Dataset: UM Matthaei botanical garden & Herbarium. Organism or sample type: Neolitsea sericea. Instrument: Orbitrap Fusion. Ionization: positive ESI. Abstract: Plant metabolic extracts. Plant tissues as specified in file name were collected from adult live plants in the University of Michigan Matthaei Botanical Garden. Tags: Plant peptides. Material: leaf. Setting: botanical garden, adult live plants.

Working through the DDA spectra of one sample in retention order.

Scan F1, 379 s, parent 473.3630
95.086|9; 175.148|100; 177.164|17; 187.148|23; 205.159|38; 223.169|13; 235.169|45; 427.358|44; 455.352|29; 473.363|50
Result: The ion is C30H49O4+. Class: Prenol lipids. (p = 1.00).
Assigned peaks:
m/z 95.086 C7H11+
m/z 175.148 C13H19+
m/z 177.164 C13H21+
m/z 187.148 C14H19+
m/z 205.159 C14H21O+
m/z 223.169 C14H23O2+
m/z 235.169 C15H23O2+
m/z 427.358 C29H47O2+ (loss of CH2O2)
m/z 455.352 C30H47O3+ (loss of H2O)
m/z 473.363 C30H49O4+ (precursor)

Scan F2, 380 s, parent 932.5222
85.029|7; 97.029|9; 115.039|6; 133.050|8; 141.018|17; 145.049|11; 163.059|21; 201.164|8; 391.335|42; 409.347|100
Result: Ion C46H78NO18+, likely [M+NH4]+ of C46H74O18; structure open. Class: Prenol lipids. (p = 0.98).
Assigned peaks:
m/z 85.029 C4H5O2+
m/z 97.029 C5H5O2+
m/z 115.039 C5H7O3+
m/z 133.050 C5H9O4+
m/z 141.018 C6H5O4+
m/z 145.049 C6H9O4+
m/z 163.059 C6H11O5+
m/z 201.164 C15H21+
m/z 409.347 C29H45O+

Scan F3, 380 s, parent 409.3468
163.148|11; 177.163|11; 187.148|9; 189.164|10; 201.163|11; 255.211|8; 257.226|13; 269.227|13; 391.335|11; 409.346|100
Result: The ion is C29H45O+. May be an in-source fragment. (p = 1.00).
Assigned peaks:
m/z 163.148 C12H19+
m/z 177.163 C13H21+
m/z 187.148 C14H19+
m/z 189.164 C14H21+
m/z 201.163 C15H21+
m/z 255.211 C19H27+
m/z 257.226 C19H29+
m/z 269.227 C20H29+
m/z 391.335 C29H43+ (loss of H2O)
m/z 409.346 C29H45O+ (precursor)

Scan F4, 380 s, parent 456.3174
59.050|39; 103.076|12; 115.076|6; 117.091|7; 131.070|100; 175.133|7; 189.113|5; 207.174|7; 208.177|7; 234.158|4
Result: Ion C21H46NO9+, likely [M+NH4]+ of C21H42O9; structure open. Class: Organooxygen compounds. (p = 0.99).
Assigned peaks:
m/z 59.050 C3H7O+
m/z 103.076 C5H11O2+
m/z 115.076 C6H11O2+
m/z 117.091 C6H13O2+
m/z 131.070 C6H11O3+
m/z 175.133 C9H19O3+
m/z 189.113 C9H17O4+
m/z 207.174 C14H23O+
Possible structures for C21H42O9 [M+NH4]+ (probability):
CC(O)COC(C)COC(C)COC(C)COC(C)COC(C)COC(C)C(=O)O (in silico) 15%
CC(O)COC(C)COC(C)COC(C)COC(C)COC(C)COCCC(=O)O 5%
other 80%

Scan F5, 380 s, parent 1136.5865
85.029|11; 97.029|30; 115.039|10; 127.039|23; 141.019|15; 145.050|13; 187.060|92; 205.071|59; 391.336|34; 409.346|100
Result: Ion C54H90NO24+, likely [M+NH4]+ of C54H86O24; structure open. (p = 0.96).
Assigned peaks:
m/z 85.029 C4H5O2+
m/z 97.029 C5H5O2+
m/z 115.039 C5H7O3+
m/z 127.039 C6H7O3+
m/z 141.019 C6H5O4+
m/z 145.050 C6H9O4+
m/z 187.060 C8H11O5+
m/z 205.071 C8H13O6+
m/z 391.336 C29H43+
m/z 409.346 C29H45O+

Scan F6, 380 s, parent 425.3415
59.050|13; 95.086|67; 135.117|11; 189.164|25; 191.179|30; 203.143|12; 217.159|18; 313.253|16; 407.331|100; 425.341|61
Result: The ion is C29H45O2+. May be an in-source fragment. (p = 1.00).
Assigned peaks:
m/z 59.050 C3H7O+
m/z 95.086 C7H11+
m/z 135.117 C10H15+
m/z 189.164 C14H21+
m/z 191.179 C14H23+
m/z 203.143 C14H19O+
m/z 217.159 C15H21O+
m/z 313.253 C22H33O+
m/z 407.331 C29H43O+ (loss of H2O)
m/z 425.341 C29H45O2+ (precursor)

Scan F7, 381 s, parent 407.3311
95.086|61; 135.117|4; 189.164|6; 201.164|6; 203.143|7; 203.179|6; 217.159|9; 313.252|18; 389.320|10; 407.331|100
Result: The ion is C29H43O+. (p = 0.99).
Assigned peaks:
m/z 95.086 C7H11+
m/z 135.117 C10H15+
m/z 189.164 C14H21+
m/z 201.164 C15H21+
m/z 203.143 C14H19O+
m/z 203.179 C15H23+
m/z 217.159 C15H21O+
m/z 313.252 C22H33O+ (loss of C7H10)
m/z 389.320 C29H41+ (loss of H2O)
m/z 407.331 C29H43O+ (precursor)

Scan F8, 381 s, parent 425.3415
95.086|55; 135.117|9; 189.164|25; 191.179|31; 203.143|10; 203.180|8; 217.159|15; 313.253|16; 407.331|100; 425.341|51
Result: The ion is C29H45O2+. (p = 1.00).
Assigned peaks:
m/z 95.086 C7H11+
m/z 135.117 C10H15+
m/z 189.164 C14H21+
m/z 191.179 C14H23+
m/z 203.143 C14H19O+
m/z 203.180 C15H23+
m/z 217.159 C15H21O+
m/z 313.253 C22H33O+
m/z 407.331 C29H43O+ (loss of H2O)
m/z 425.341 C29H45O2+ (precursor)
